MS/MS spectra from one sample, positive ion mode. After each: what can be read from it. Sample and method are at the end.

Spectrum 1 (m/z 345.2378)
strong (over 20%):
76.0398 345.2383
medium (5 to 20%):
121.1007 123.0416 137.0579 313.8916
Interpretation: No confident match or formula. Retention 6.8 min.

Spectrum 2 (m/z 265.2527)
strong (over 20%):
55.0547 [C4H7+] 57.0705 [C4H9+] 67.0548 [C5H7+] 69.0703 [C5H9+] 81.0702 [C6H9+] 83.0858 [C6H11+] 93.0698 [C7H9+] 95.0857 [C7H11+] 97.1013 [C7H13+] 107.0857 [C8H11+] 109.1013 [C8H13+] 111.1168 [C8H15+] 121.1012 [C9H13+] 135.1169 [C10H15+] 149.1327 [C11H17+] 247.2425 [C18H31+] 265.2529 [C18H33O+ precursor]
medium (5 to 20%):
71.0859 [C5H11+] 79.0545 [C6H7+] 85.1012 [C6H13+] 113.0960 123.1169 [C9H15+] 137.1327 [C10H17+] 151.1481 [C11H19+] 163.1479 [C12H19+] 165.1642 [C12H21+] 177.1635 [C13H21+] 191.1793 [C14H23+]
Interpretation: Lipid FA 18:1 (C18H34O2, [M+H-H2O]+), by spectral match. Retention 6.8 min.

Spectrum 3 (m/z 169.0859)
strong (over 20%):
81.0700 [C6H9+] 109.0649 [C7H9O+] 111.0442 [C6H7O2+] 123.0806 [C8H11O+]
medium (5 to 20%):
79.0547 [C6H7+] 84.9598 113.1071 127.0750 [C7H11O2+] 133.1007 169.0856 [C9H13O3+ precursor]
Interpretation: C9H13O3+; most likely C9H12O3 as [M+H]+. No structure assigned. Retention 6.9 min.
Structure candidates for C9H12O3 [M+H]+, most likely first: 3-methyl-2-(3-oxobutyl)-2H-furan-5-one, CC(=O)CCC1OC(=O)C=C1C: 18% | 3,5-dimethyl-5-(2-oxopropyl)furan-2-one, CC(=O)CC1(C)C=C(C)C(=O)O1: 14% | CC(=O)CCC1=C(C)COC1=O (in silico): 7% | CC(=O)CC1OC(=O)C(C)=C1C (in silico): 3% | other: 58%

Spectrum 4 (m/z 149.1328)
strong (over 20%):
67.9352 79.0545 [C6H7+] 93.0699 [C7H9+] 107.0857 [C8H11+] 121.0283 121.1012 [C9H13+] 126.9722 140.9514 149.1327 [C11H17+ precursor]
medium (5 to 20%):
65.0390 [C5H5+] 81.0703 [C6H9+] 91.0547 [C7H7+]
Interpretation: The ion is C11H17+. Retention 6.9 min.

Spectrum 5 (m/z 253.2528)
strong (over 20%):
57.0340 [C3H5O+] 57.0704 [C4H9+] 69.0703 [C5H9+] 71.0859 [C5H11+] 81.0701 [C6H9+] 83.0857 [C6H11+] 95.0856 [C7H11+] 97.1013 [C7H13+] 99.0805 [C6H11O+] 109.1013 [C8H13+] 123.1168 [C9H15+] 253.2539 [C17H33O+ precursor]
medium (5 to 20%):
55.0548 [C4H7+] 67.0548 [C5H7+] 71.0496 [C4H7O+] 85.0651 [C5H9O+] 85.1013 [C6H13+] 111.1169 [C8H15+] 113.0957 [C7H13O+] 123.0420 127.1122 [C8H15O+] 137.1324 [C10H17+] 151.1483 [C11H19+] 165.1640 [C12H21+] 195.0998 219.2103 [C16H27+] 235.2422 [C17H31+]
weak (up to 5%):
179.0683
Interpretation: The ion is C17H33O+. Retention 7.0 min.

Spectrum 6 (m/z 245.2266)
strong (over 20%):
95.0856 [C7H11+] 121.1013 [C9H13+] 133.1013 [C10H13+] 147.1168 [C11H15+] 161.1325 [C12H17+] 175.1480 [C13H19+] 245.2268 [C18H29+ precursor]
medium (5 to 20%):
67.0547 [C5H7+] 69.0703 [C5H9+] 79.0547 [C6H7+] 81.0701 [C6H9+] 91.0542 [C7H7+] 93.0700 [C7H9+] 105.0701 [C8H9+] 107.0856 [C8H11+] 109.1015 [C8H13+] 119.0858 [C9H11+] 123.1171 [C9H15+] 135.1171 [C10H15+] 149.1322 [C11H17+] 163.1480 [C12H19+] 167.9931 189.1642 [C14H21+] 219.2204 219.7930 238.7335
weak (up to 5%):
70.9648
Interpretation: The ion is C18H29+. Retention 7.0 min.

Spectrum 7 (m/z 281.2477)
strong (over 20%):
55.0549 [C4H7+] 57.0704 [C4H9+] 67.0547 [C5H7+] 69.0703 [C5H9+] 71.0859 [C5H11+] 81.0701 [C6H9+] 83.0858 [C6H11+] 93.0700 [C7H9+] 95.0856 [C7H11+] 97.1013 [C7H13+] 99.0805 [C6H11O+] 107.0856 [C8H11+] 109.1013 [C8H13+] 111.1170 [C8H15+] 121.1013 [C9H13+] 123.1168 [C9H15+] 147.1171 [C11H15+] 281.2471 [C18H33O2+ precursor]
medium (5 to 20%):
85.0651 [C5H9O+] 85.1013 [C6H13+] 105.0701 [C8H9+] 111.0806 [C7H11O+] 133.1016 [C10H13+] 135.1170 [C10H15+] 149.1326 [C11H17+] 161.1328 163.1477 [C12H19+] 245.2269 [C18H29+]
Interpretation: The ion is C18H33O2+. Retention 7.0 min.
Structure candidates for C18H34O3 [M+H-H2O]+, most likely first: 10-Oxooctadecanoic acid, CCCCCCCCC(=O)CCCCCCCCC(=O)O: 30% | FA 18:1+1O, CCCCCCCCC1OC1CCCCCCCC(=O)O: 3% | other: 67%

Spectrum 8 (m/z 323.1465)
strong (over 20%):
265.1049 [C12H18NaO5+] 323.1475 [C15H24NaO6+ precursor]
medium (5 to 20%):
85.8924 123.0416 [C5H8NaO2+] 132.1363 159.1157 191.0662 209.0789 [C9H14NaO4+] 235.1310 [C12H20NaO3+]
weak (up to 5%):
54.9046
Interpretation: C15H24NaO6+; most likely C15H24O6 as [M+Na]+. No structure assigned. Retention 7.2 min.
Structure candidates for C15H24O6 [M+Na]+, most likely first: C=CCOC1C(C2COC(C)(C)O2)OC2OC(C)(C)OC21: 6% | C=CCC1(O)C(C2COC(C)(C)O2)OC2OC(C)(C)OC21: 6% | C=CC1(O)C2OC(C)(C)OC2OC1(C)C1COC(C)(C)O1: 3% | other: 85%

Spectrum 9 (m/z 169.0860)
strong (over 20%):
81.0702 [C6H9+] 109.0649 [C7H9O+] 123.0806 [C8H11O+]
medium (5 to 20%):
82.0511 84.0049 86.9561 111.0443 [C6H7O2+] 117.9597 119.9571 123.1165 127.0753 [C7H11O2+] 169.0858 [C9H13O3+ precursor]
Interpretation: C9H13O3+; most likely C9H12O3 as [M+H]+. No structure assigned. Retention 7.4 min.
Structure candidates for C9H12O3 [M+H]+, most likely first: 3-methyl-2-(3-oxobutyl)-2H-furan-5-one, CC(=O)CCC1OC(=O)C=C1C: 40% | 3,5-dimethyl-5-(2-oxopropyl)furan-2-one, CC(=O)CC1(C)C=C(C)C(=O)O1: 10% | CC(=O)CCC1=C(C)COC1=O (in silico): 5% | other: 45%

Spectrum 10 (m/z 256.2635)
strong (over 20%):
256.2636 [C16H34NO+ precursor]
medium (5 to 20%):
57.0704 [C4H9+] 88.0759 [C4H10NO+] 102.0912 [C5H12NO+] 140.0683
weak (up to 5%):
50.9930 71.0859 [C5H11+] 104.0670
Interpretation: [M+H]+ of C16H33NO: Palmitamide, CCCCCCCCCCCCCCCC(N)=O, or an isomer much like it. Retention 7.5 min.
Structure candidates for C16H33NO [M+H]+, most likely first: Palmitamide, CCCCCCCCCCCCCCCC(N)=O: 92% | other: 8%

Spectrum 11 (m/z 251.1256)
strong (over 20%):
193.0837 [C9H14NaO3+] 251.1255 [C12H20NaO4+ precursor]
medium (5 to 20%):
123.0419 [C5H8NaO2+] 194.0865
weak (up to 5%):
248.2486
Interpretation: The ion is C12H20NaO4+. Retention 7.6 min.

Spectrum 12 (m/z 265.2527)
strong (over 20%):
55.0547 [C4H7+] 67.0547 [C5H7+] 69.0703 [C5H9+] 81.0702 [C6H9+] 83.0858 [C6H11+] 95.0856 [C7H11+] 97.1013 [C7H13+] 109.1013 [C8H13+] 121.1013 [C9H13+] 135.1169 [C10H15+] 247.2432 [C18H31+] 265.2527 [C18H33O+ precursor]
medium (5 to 20%):
57.0704 [C4H9+] 71.0858 [C5H11+] 85.1014 [C6H13+] 93.0702 [C7H9+] 107.0857 [C8H11+] 111.0805 [C7H11O+] 111.1169 [C8H15+] 123.1169 [C9H15+] 128.9535 137.1329 [C10H17+] 149.1329 [C11H17+] 163.1480 [C12H19+] 177.1632 [C13H21+] 205.0839
weak (up to 5%):
99.0807 [C6H11O+] 165.1635 [C12H21+]
Interpretation: The ion is C18H33O+. Retention 7.7 min.

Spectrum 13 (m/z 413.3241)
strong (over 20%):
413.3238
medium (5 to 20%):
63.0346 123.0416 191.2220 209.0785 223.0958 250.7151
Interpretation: Unknown. Retention 7.9 min.

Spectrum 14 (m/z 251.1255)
strong (over 20%):
193.0836 [C9H14NaO3+] 251.1255 [C12H20NaO4+ precursor]
medium (5 to 20%):
123.0418 [C5H8NaO2+] 194.0873
weak (up to 5%):
81.0706
Interpretation: The ion is C12H20NaO4+. Retention 8.1 min.

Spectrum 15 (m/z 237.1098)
strong (over 20%):
123.0418 [C5H8NaO2+] 179.0674 [C8H12NaO3+] 237.1100 [C11H18NaO4+ precursor]
medium (5 to 20%):
172.9900 177.0888 [C9H14NaO2+]
Interpretation: The ion is C11H18NaO4+. Retention 8.2 min.

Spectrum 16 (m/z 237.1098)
strong (over 20%):
179.0678 [C8H12NaO3+] 237.1102 [C11H18NaO4+ precursor]
medium (5 to 20%):
103.0410 123.0419 [C5H8NaO2+] 139.0361 [C5H8NaO3+] 177.0898 [C9H14NaO2+] 179.1061 [C11H15O2+]
weak (up to 5%):
75.9186 141.9083 231.8395
Interpretation: The ion is C11H18NaO4+. Retention 8.7 min.

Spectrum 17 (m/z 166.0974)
strong (over 20%):
107.0604 [C6H7N2+] 115.9641 124.0871 [C6H10N3+] 148.0869 [C8H10N3+] 166.0975 [C8H12N3O+ precursor]
medium (5 to 20%):
83.0605 [C4H7N2+] 95.0854 [C7H11+] 107.0855 108.0636 109.0646 116.9718 121.1009 123.0804 125.0719 [C6H9N2O+] 125.0824 133.9746
weak (up to 5%):
59.0609 [C2H7N2+] 64.0315 69.0690 83.1039 95.0483 105.0689
Interpretation: C8H12N3O+; most likely C8H11N3O as [M+H]+. No structure assigned. Retention 8.8 min.

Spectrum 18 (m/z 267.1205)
strong (over 20%):
209.0789 [C9H14NaO4+] 267.1205 [C12H20NaO5+ precursor]
medium (5 to 20%):
123.0419 [C5H8NaO2+] 179.0682 [C8H12NaO3+] 193.9720 205.0711 233.2250
weak (up to 5%):
57.0713
Interpretation: The ion is C12H20NaO5+. Retention 9.0 min.

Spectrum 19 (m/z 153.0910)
strong (over 20%):
88.0044 93.0701 [C7H9+] 111.0807 [C7H11O+] 135.0800 [C9H11O+] 153.0908 [C9H13O2+ precursor]
medium (5 to 20%):
57.0490 109.0652 [C7H9O+] 110.9163 119.9456
Interpretation: The ion is C9H13O2+. Retention 9.2 min.
Structure candidates for C9H12O2 [M+H]+, most likely first: CC1C(=O)C(C)C2C=CC1O2: 11% | 2,2-dimethyl-8-oxabicyclo[3.2.1]oct-6-en-3-one, CC1(C)C(=O)CC2C=CC1O2: 4% | other: 85%

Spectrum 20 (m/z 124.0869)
strong (over 20%):
124.0871 [C6H10N3+ precursor]
weak (up to 5%):
67.0547 [C5H7+] 69.0340 81.0701 82.0655 [C5H8N+] 83.0606 [C4H7N2+] 84.0446 84.0559 [C3H6N3+] 95.0857 97.0654 107.0602 [C6H7N2+]
Interpretation: The ion is C6H10N3+. Likely class: Diazines. Retention 9.3 min.

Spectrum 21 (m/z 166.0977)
strong (over 20%):
115.9641 124.0870 [C6H10N3+] 166.0972 [C8H12N3O+ precursor]
medium (5 to 20%):
59.0609 [C2H7N2+] 83.0606 [C4H7N2+] 84.0447 [C4H6NO+] 85.0284 97.0595 107.0602 [C6H7N2+] 107.0851 109.0647 [C7H9O+] 114.9885 121.1010 123.0810 123.1165 125.0822 126.1164 148.0869 [C8H10N3+]
Interpretation: C8H12N3O+; most likely C8H11N3O as [M+H]+. No structure assigned. Retention 9.3 min.

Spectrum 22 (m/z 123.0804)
strong (over 20%):
123.0805 [C8H11O+ precursor]
medium (5 to 20%):
81.0702 [C6H9+] 95.0855 [C7H11+]
weak (up to 5%):
67.0546 [C5H7+] 79.0542 [C6H7+] 83.0607 95.0489 [C6H7O+]
Interpretation: C8H11O+; most likely C8H10O as [M+H]+. No structure assigned. Retention 9.6 min.
Structure candidates for C8H10O [M+H]+, most likely first: 3,4-Xylenol, Cc1ccc(O)cc1C: 8% | 2,6-Xylenol, Cc1cccc(C)c1O: 6% | 4-Ethylphenol, CCc1ccc(O)cc1: 5% | 2,4-dimethylphenol, Cc1ccc(O)c(C)c1: 4% | 2,3-dimethylphenol, Cc1cccc(O)c1C: 4% | other: 73%

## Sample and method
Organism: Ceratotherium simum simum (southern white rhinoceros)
Acquired on: Q Exactive
Material: feces
Setting: zoo
Health: healthy
Sex: female
Latitude and longitude as deposited: 32.88 N, 117.23 W
Extract: methanol-water (1:1)
Method: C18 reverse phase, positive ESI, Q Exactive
Title: SD Zoo - Rhino fecal samples 2019
